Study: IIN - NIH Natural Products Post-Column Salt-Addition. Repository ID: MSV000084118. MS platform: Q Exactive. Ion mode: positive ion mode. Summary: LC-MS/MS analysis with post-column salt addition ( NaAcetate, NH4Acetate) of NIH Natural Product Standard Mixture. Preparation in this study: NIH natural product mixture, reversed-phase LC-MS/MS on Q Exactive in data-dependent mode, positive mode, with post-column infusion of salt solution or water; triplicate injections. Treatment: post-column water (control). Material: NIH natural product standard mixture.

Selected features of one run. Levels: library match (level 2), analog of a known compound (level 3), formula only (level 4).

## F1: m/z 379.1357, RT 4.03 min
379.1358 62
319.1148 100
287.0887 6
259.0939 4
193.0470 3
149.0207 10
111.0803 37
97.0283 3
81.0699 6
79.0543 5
Composition C17H24NaO8+; not identified further. (p = 0.99).
Peaks:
- 79.0543: C6H7+
- 81.0699: C6H9+
- 111.0803: C7H11O+
- 149.0207: C6H6NaO3+
- 287.0887: C14H16NaO5+ (C3H8O3 lost)
- 319.1148: C15H20NaO6+ (C2H4O2 lost)
- 379.1358: C17H24NaO8+ precursor

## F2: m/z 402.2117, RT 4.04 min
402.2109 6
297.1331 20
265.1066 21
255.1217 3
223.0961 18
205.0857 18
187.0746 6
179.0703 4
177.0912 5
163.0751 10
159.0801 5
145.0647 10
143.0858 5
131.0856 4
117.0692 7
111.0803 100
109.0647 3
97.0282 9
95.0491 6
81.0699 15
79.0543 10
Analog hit: [(E)-3-acetyloxy-7-hydroxy-6-methoxy-7-(6-oxo-2,3-dihydropyran-2-yl)hept-4-en-2-yl] acetate | COC(C=CC(OC(C)=O)C(C)OC(C)=O)C(O)C1CC=CC(=O)O1 | [M+NH4]+ | delta +28.0313 | +C2H4. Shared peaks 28, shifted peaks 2. Ion C19H32NO8+, neutral C19H28O8. The link is tentative.
Peaks:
- 79.0543: C6H7+
- 81.0699: C6H9+
- 95.0491: C6H7O+
- 97.0282: C5H5O2+
- 109.0647: C7H9O+
- 111.0803: C7H11O+
- 117.0692: C9H9+
- 131.0856: C10H11+
- 143.0858: C11H11+
- 145.0647: C10H9O+
- 159.0801: C11H11O+
- 163.0751: C10H11O2+
- 177.0912: C11H13O2+
- 179.0703: C10H11O3+
- 187.0746: C12H11O2+
- 205.0857: C12H13O3+
- 223.0961: C12H15O4+
- 255.1217: C13H19O5+
- 297.1331: C15H21O6+
- 402.2109: C19H32NO8+ precursor

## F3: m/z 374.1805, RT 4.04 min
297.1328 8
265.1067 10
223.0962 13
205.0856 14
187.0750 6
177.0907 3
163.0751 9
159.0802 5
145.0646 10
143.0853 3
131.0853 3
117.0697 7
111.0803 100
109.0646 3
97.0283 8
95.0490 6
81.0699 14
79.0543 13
[M+NH4]+, C17H24O8, COC(C=CC(OC(C)=O)C(C)OC(C)=O)C(O)C1CC=CC(=O)O1, [(E)-3-acetyloxy-7-hydroxy-6-methoxy-7-(6-oxo-2,3-dihydropyran-2-yl)hept-4-en-2-yl] acetate [level 2].
Peaks:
- 79.0543: C6H7+
- 81.0699: C6H9+
- 95.0490: C6H7O+
- 97.0283: C5H5O2+ (piece *C1CC=CC(=O)O1)
- 109.0646: C7H9O+
- 111.0803: C7H11O+
- 117.0697: C9H9+
- 131.0853: C10H11+
- 143.0853: C11H11+
- 145.0646: C10H9O+
- 159.0802: C11H11O+
- 163.0751: C10H11O2+
- 177.0907: C11H13O2+
- 187.0750: C12H11O2+
- 205.0856: C12H13O3+
- 223.0962: C12H15O4+
- 265.1067: C14H17O5+
- 297.1328: C15H21O6+ (C2H7NO2 lost)

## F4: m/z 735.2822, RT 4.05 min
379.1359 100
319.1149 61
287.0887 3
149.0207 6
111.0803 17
Composition C34H48NaO16+; not identified further. (p = 1.00).
Peaks:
- 111.0803: C7H11O+
- 149.0207: C6H6NaO3+
- 319.1149: C15H20NaO6+
- 379.1359: C17H24NaO8+

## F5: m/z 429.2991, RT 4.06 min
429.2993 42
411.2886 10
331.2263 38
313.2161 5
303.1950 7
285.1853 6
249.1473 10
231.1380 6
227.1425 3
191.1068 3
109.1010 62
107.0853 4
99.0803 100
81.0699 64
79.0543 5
Composition C27H41O4+; not identified further. (p = 1.00).
Peaks:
- 79.0543: C6H7+
- 81.0699: C6H9+
- 99.0803: C6H11O+
- 109.1010: C8H13+
- 231.1380: C15H19O2+
- 249.1473: C15H21O3+
- 285.1853: C19H25O2+
- 303.1950: C19H27O3+
- 313.2161: C21H29O2+
- 331.2263: C21H31O3+ (C6H10O lost)
- 411.2886: C27H39O3+ (H2O lost)
- 429.2993: C27H41O4+ precursor

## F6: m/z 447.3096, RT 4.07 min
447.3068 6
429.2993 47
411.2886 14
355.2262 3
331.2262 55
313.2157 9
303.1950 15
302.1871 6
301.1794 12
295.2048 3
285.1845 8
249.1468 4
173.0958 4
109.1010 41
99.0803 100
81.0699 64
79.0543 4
C27H44O6, seen as [M+H-H2O]+. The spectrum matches Ecdysone, CC(C(O)CCC(C)(C)O)C1CCC2(O)C3=CC(=O)C4CC(O)C(O)CC4(C)C3CCC12C (MSI level 2). Stereochemistry is not determined.
Peaks:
- 79.0543: C6H7+
- 81.0699: C6H9+
- 99.0803: C6H11O+
- 109.1010: C8H13+
- 173.0958: C12H13O+
- 285.1845: C19H25O2+
- 301.1794: C19H25O3+
- 303.1950: C19H27O3+
- 313.2157: C21H29O2+
- 331.2262: C21H31O3+
- 411.2886: C27H39O3+ (2 H2O lost)
- 429.2993: C27H41O4+ (H2O lost)
- 447.3068: C27H43O5+ precursor

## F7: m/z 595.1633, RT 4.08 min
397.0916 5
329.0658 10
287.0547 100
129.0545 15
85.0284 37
Composition C27H31O15+; not identified further. Likely class: Flavonoids. (p = 1.00).
Peaks:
- 85.0284: C4H5O2+
- 129.0545: C6H9O3+
- 287.0547: C15H11O6+
- 329.0658: C17H13O7+
- 397.0916: C21H17O8+

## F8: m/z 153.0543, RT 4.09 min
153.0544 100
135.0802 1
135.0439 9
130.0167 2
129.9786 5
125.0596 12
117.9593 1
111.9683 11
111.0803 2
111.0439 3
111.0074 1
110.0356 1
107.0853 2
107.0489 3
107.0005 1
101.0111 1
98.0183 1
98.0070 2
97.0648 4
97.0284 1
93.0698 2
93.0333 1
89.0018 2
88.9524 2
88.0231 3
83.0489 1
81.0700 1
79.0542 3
Composition C8H9O3+; not identified further. (p = 1.00).
Peaks:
- 79.0542: C6H7+ (C2H2O3 lost)
- 81.0700: C6H9+ (C2O3 lost)
- 83.0489: C5H7O+ (C3H2O2 lost)
- 93.0333: C6H5O+ (C2H4O2 lost)
- 97.0284: C5H5O2+ (C3H4O lost)
- 97.0648: C6H9O+ (C2O2 lost)
- 107.0489: C7H7O+ (CH2O2 lost)
- 111.0074: C5H3O3+ (C3H6 lost)
- 111.0439: C6H7O2+ (C2H2O lost)
- 125.0596: C7H9O2+ (CO lost)
- 135.0439: C8H7O2+ (H2O lost)
- 153.0544: C8H9O3+ precursor

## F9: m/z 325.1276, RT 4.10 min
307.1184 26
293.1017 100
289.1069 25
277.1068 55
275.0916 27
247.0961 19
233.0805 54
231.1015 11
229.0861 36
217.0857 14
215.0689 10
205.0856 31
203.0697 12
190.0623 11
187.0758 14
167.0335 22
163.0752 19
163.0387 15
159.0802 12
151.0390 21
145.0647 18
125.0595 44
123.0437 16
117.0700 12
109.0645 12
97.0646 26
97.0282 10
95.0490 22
C16H21O7+; most likely C16H20O7 as [M+H]+. No structure assigned. (p = 0.94).
Peaks:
- 95.0490: C6H7O+
- 97.0282: C5H5O2+
- 97.0646: C6H9O+
- 109.0645: C7H9O+
- 117.0700: C9H9+
- 123.0437: C7H7O2+
- 125.0595: C7H9O2+
- 145.0647: C10H9O+
- 151.0390: C8H7O3+
- 159.0802: C11H11O+
- 163.0387: C9H7O3+
- 163.0752: C10H11O2+
- 167.0335: C8H7O4+
- 187.0758: C12H11O2+
- 190.0623: C11H10O3+•
- 203.0697: C12H11O3+
- 205.0856: C12H13O3+
- 217.0857: C13H13O3+
- 229.0861: C14H13O3+ (C2H8O4 lost)
- 231.1015: C14H15O3+ (C2H6O4 lost)
- 233.0805: C13H13O4+ (C3H8O3 lost)
- 247.0961: C14H15O4+ (C2H6O3 lost)
- 275.0916: C15H15O5+ (CH6O2 lost)
- 277.1068: C15H17O5+ (CH4O2 lost)
- 289.1069: C16H17O5+ (2 H2O lost)
- 293.1017: C15H17O6+ (CH4O lost)

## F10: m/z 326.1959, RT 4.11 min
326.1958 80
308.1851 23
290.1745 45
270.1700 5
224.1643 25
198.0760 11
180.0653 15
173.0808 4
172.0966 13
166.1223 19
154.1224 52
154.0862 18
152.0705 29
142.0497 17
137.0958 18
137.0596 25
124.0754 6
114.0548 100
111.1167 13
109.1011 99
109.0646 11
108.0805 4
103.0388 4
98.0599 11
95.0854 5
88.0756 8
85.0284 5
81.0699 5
Composition C17H28NO5+; not identified further. (p = 1.00).
Peaks:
- 81.0699: C6H9+
- 85.0284: C4H5O2+
- 88.0756: C4H10NO+
- 95.0854: C7H11+
- 98.0599: C5H8NO+
- 103.0388: C4H7O3+
- 108.0805: C7H10N+
- 109.0646: C7H9O+
- 109.1011: C8H13+
- 111.1167: C8H15+
- 114.0548: C5H8NO2+
- 124.0754: C7H10NO+
- 137.0596: C8H9O2+
- 137.0958: C9H13O+
- 142.0497: C6H8NO3+
- 152.0705: C8H10NO2+
- 154.0862: C8H12NO2+
- 154.1224: C9H16NO+
- 166.1223: C10H16NO+
- 172.0966: C8H14NO3+
- 173.0808: C8H13O4+
- 180.0653: C9H10NO3+
- 198.0760: C9H12NO4+
- 224.1643: C13H22NO2+
- 270.1700: C14H24NO4+ (C3H4O lost)
- 290.1745: C17H24NO3+ (2 H2O lost)
- 308.1851: C17H26NO4+ (H2O lost)
- 326.1958: C17H28NO5+ precursor

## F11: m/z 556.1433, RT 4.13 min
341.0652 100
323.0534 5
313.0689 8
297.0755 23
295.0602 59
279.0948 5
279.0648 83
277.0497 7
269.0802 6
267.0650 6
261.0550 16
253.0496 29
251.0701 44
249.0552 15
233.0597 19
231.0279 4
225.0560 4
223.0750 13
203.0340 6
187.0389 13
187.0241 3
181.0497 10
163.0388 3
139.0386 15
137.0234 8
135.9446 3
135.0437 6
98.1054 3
[M+NH4]+ of Lithospermic acid (C27H22O12); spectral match. O=C(C=Cc1ccc(O)c2c1C(C(=O)O)C(c1ccc(O)c(O)c1)O2)OC(Cc1ccc(O)c(O)c1)C(=O)O The isomer O=C(O)C=Cc1ccc(O)c2c1C(C(=O)OC(Cc1ccc(O)c(O)c1)C(=O)O)C(c1ccc(O)c(O)c1)O2 fits about as well.
Peaks:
- 135.0437: C8H7O2+
- 137.0234: C7H5O3+
- 139.0386: C7H7O3+
- 181.0497: C9H9O4+
- 187.0389: C11H7O3+
- 203.0340: C11H7O4+
- 223.0750: C15H11O2+
- 233.0597: C16H9O2+
- 249.0552: C16H9O3+
- 251.0701: C16H11O3+
- 253.0496: C15H9O4+
- 261.0550: C17H9O3+
- 269.0802: C16H13O4+
- 277.0497: C17H9O4+
- 279.0648: C17H11O4+
- 295.0602: C17H11O5+
- 297.0755: C17H13O5+
- 341.0652: C18H13O7+

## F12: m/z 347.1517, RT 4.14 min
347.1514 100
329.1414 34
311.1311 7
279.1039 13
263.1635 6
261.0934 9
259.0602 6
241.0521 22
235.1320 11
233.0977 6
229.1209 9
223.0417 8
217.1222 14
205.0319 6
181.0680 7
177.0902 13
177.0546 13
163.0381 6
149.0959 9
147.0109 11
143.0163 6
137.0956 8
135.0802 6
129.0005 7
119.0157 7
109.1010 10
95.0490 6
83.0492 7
The ion is best explained as C16H27O6S+.
Peaks:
- 83.0492: C5H7O+
- 95.0490: C6H7O+
- 109.1010: C8H13+
- 119.0157: C4H7O2S+
- 129.0005: C5H5O2S+
- 135.0802: C9H11O+
- 137.0956: C9H13O+
- 143.0163: C6H7O2S+
- 147.0109: C5H7O3S+
- 149.0959: C10H13O+
- 163.0381: C9H7O3+
- 177.0546: C10H9O3+
- 177.0902: C11H13O2+
- 181.0680: C10H13OS+
- 217.1222: C14H17O2+
- 235.1320: C14H19O3+
- 261.0934: C15H17O2S+ (CH10O4 lost)
- 263.1635: C16H23O3+ (H4O3S lost)
- 279.1039: C15H19O3S+ (CH8O3 lost)
- 311.1311: C16H23O4S+ (2 H2O lost)
- 329.1414: C16H25O5S+ (H2O lost)
- 347.1514: C16H27O6S+ precursor

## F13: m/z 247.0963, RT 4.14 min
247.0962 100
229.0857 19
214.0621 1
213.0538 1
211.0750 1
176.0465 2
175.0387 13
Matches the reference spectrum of Marmesin. Formula C14H14O4, ion [M+H]+, structure OC(C)(C)C1Cc2cc3ccc(=O)oc3cc2O1. Possibly an in-source product of F9.
Peaks:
- 175.0387: C10H7O3+ (C4H8O lost)
- 211.0750: C14H11O2+ (2 H2O lost)
- 229.0857: C14H13O3+ (H2O lost)
- 247.0962: C14H15O4+ precursor

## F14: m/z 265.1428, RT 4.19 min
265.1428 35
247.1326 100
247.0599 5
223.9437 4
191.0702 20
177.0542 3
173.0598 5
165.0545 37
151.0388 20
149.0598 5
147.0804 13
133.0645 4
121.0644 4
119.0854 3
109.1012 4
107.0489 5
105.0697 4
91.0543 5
Composition C15H21O4+; not identified further. (p = 1.00).
Peaks:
- 91.0543: C7H7+
- 107.0489: C7H7O+
- 121.0644: C8H9O+
- 147.0804: C10H11O+
- 149.0598: C9H9O2+
- 151.0388: C8H7O3+
- 165.0545: C9H9O3+
- 191.0702: C11H11O3+ (C4H10O lost)
- 247.1326: C15H19O3+ (H2O lost)
- 265.1428: C15H21O4+ precursor

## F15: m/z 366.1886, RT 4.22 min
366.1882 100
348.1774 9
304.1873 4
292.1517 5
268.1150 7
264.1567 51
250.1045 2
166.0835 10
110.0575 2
Neutral formula C17H29NO6 ([M+Na]+); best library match 3-hydroxy-6-[[(E)-3-hydroxy-2,4-dimethylhept-4-enoyl]amino]-2,4-dimethyl-5-oxohexanoic acid, SMILES CCC=C(C)C(O)C(C)C(=O)NCC(=O)C(C)C(O)C(C)C(=O)O. Isomers are not excluded. Compound class: Organic acids and derivatives / Hydroxy acids and derivatives.
Peaks:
- 110.0575: C4H9NNaO+
- 166.0835: C7H13NNaO2+
- 250.1045: C11H17NNaO4+
- 264.1567: C13H23NNaO3+
- 268.1150: C11H19NNaO5+ (C6H10O lost)
- 292.1517: C14H23NNaO4+ (C3H6O2 lost)
- 348.1774: C17H27NNaO5+ (H2O lost)
- 366.1882: C17H29NNaO6+ precursor

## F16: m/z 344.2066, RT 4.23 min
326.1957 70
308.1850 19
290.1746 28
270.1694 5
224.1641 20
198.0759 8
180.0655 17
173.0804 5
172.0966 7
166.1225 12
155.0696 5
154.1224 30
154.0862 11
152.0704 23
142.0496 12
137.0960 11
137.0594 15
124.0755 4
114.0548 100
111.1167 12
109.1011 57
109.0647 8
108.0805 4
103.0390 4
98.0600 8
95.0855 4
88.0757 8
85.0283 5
Formula C17H29NO6, ion [M+H]+. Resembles 3-hydroxy-6-[[(E)-3-hydroxy-2,4-dimethylhept-4-enoyl]amino]-2,4-dimethyl-5-oxohexanoic acid (CCC=C(C)C(O)C(C)C(=O)NCC(=O)C(C)C(O)C(C)C(=O)O) but not peak for peak; possibly an isomer. Compound class: Organic acids and derivatives / Hydroxy acids and derivatives.
Peaks:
- 85.0283: C4H5O2+
- 88.0757: C4H10NO+
- 95.0855: C7H11+
- 98.0600: C5H8NO+
- 103.0390: C4H7O3+
- 108.0805: C7H10N+
- 109.0647: C7H9O+
- 109.1011: C8H13+
- 111.1167: C8H15+
- 114.0548: C5H8NO2+
- 124.0755: C7H10NO+
- 137.0594: C8H9O2+
- 137.0960: C9H13O+
- 142.0496: C6H8NO3+
- 152.0704: C8H10NO2+
- 154.0862: C8H12NO2+
- 154.1224: C9H16NO+
- 155.0696: C8H11O3+
- 166.1225: C10H16NO+
- 172.0966: C8H14NO3+
- 173.0804: C8H13O4+
- 180.0655: C9H10NO3+
- 198.0759: C9H12NO4+
- 224.1641: C13H22NO2+
- 270.1694: C14H24NO4+ (C3H6O2 lost)
- 290.1746: C17H24NO3+ (3 H2O lost)
- 308.1850: C17H26NO4+ (2 H2O lost)
- 326.1957: C17H28NO5+ (H2O lost)

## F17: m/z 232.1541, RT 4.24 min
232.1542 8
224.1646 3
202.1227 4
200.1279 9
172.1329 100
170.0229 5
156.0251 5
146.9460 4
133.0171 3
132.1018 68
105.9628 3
Composition C11H22NO4+; not identified further. Likely class: Carboxylic acids and derivatives. (p = 1.00).
Peaks:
- 132.1018: C6H14NO2+
- 172.1329: C9H18NO2+ (C2H4O2 lost)
- 200.1279: C10H18NO3+ (CH4O lost)
- 232.1542: C11H22NO4+ precursor

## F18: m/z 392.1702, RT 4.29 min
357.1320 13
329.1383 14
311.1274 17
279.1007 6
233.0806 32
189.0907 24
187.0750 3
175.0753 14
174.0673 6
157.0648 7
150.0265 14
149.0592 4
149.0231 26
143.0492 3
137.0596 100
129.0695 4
Tentative: Nortrachelogenin (C20H22O7, [M+NH4]+), COc1cc(CC2COC(=O)C2(O)Cc2ccc(O)c(OC)c2)ccc1O, or a close isomer. (Lignans, neolignans and related compounds > Furanoid lignans).
Peaks:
- 129.0695: C10H9+
- 137.0596: C8H9O2+
- 143.0492: C10H7O+
- 149.0592: C9H9O2+
- 157.0648: C11H9O+
- 175.0753: C11H11O2+
- 187.0750: C12H11O2+
- 189.0907: C12H13O2+
- 233.0806: C13H13O4+
- 279.1007: C18H15O3+
- 311.1274: C19H19O4+ (CH7NO3 lost)
- 329.1383: C19H21O5+ (CH5NO2 lost)
- 357.1320: C20H21O6+ (H2O + NH3 lost)

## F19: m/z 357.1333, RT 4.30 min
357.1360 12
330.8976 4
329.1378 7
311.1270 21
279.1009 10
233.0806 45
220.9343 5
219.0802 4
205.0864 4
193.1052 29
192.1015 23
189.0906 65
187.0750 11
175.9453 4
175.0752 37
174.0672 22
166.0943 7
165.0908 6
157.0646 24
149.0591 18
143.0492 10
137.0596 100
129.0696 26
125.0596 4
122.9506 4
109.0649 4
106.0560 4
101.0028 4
Composition C20H21O6+; not identified further. (p = 1.00).
Peaks:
- 125.0596: C7H9O2+
- 129.0696: C10H9+
- 137.0596: C8H9O2+
- 143.0492: C10H7O+
- 149.0591: C9H9O2+
- 157.0646: C11H9O+
- 165.0908: C10H13O2+
- 174.0672: C11H10O2+•
- 175.0752: C11H11O2+
- 187.0750: C12H11O2+
- 189.0906: C12H13O2+
- 219.0802: C16H11O+
- 233.0806: C13H13O4+
- 279.1009: C18H15O3+ (C2H6O3 lost)
- 311.1270: C19H19O4+ (CH2O2 lost)
- 329.1378: C19H21O5+ (CO lost)
- 357.1360: C20H21O6+ precursor

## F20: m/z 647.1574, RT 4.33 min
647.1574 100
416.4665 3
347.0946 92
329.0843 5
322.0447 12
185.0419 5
COc1cc(O)c2c(=O)c(OC3OC(CO)C(O)C(O)C3OC3OC(CO)C(O)C(O)C3O)c(-c3ccc(O)cc3)oc2c1 or a close isomer (C28H32O16, [M+Na]+). Likely class: Flavonoids. (p = 0.97).
Peaks:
- 185.0419: C6H10NaO5+
- 322.0447: C16H11NaO6+•
- 329.0843: C12H18NaO9+
- 347.0946: C12H20NaO10+
- 647.1574: C28H32NaO16+ precursor
Candidates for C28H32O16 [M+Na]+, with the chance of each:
- COc1cc(O)c2c(=O)c(OC3OC(CO)C(O)C(O)C3OC3OC(CO)C(O)C(O)C3O)c(-c3ccc(O)cc3)oc2c1 0.11
- none of these 0.89

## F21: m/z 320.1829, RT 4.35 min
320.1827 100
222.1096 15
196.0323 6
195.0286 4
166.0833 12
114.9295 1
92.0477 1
C16H27NNaO4+; most likely C16H27NO4 as [M+Na]+. No structure assigned. (p = 0.95).
Peaks:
- 92.0477: C4H7NNa+
- 166.0833: C7H13NNaO2+
- 222.1096: C10H17NNaO3+ (C6H10O lost)
- 320.1827: C16H27NNaO4+ precursor

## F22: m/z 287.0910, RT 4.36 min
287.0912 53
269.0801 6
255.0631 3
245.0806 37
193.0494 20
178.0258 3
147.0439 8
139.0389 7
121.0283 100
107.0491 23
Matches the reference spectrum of licochalcone B. Formula C16H14O5, ion [M+H]+, structure COc1c(C=CC(=O)c2ccc(O)cc2)ccc(O)c1O. Stereochemistry is not determined. Class: Linear 1,3-diarylpropanoids.
Peaks:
- 107.0491: C7H7O+
- 121.0283: C7H5O2+ (piece *C(=O)c1ccc(O)cc1)
- 139.0389: C7H7O3+ (piece *c1ccc(O)c(O)c1OC)
- 147.0439: C9H7O2+ coumaroyl acylium
- 193.0494: C10H9O4+ (piece *C(=O)C=Cc1ccc(O)c(O)c1OC)
- 245.0806: C14H13O4+ (C2H2O lost)
- 269.0801: C16H13O4+ (H2O lost)
- 287.0912: C16H15O5+ precursor
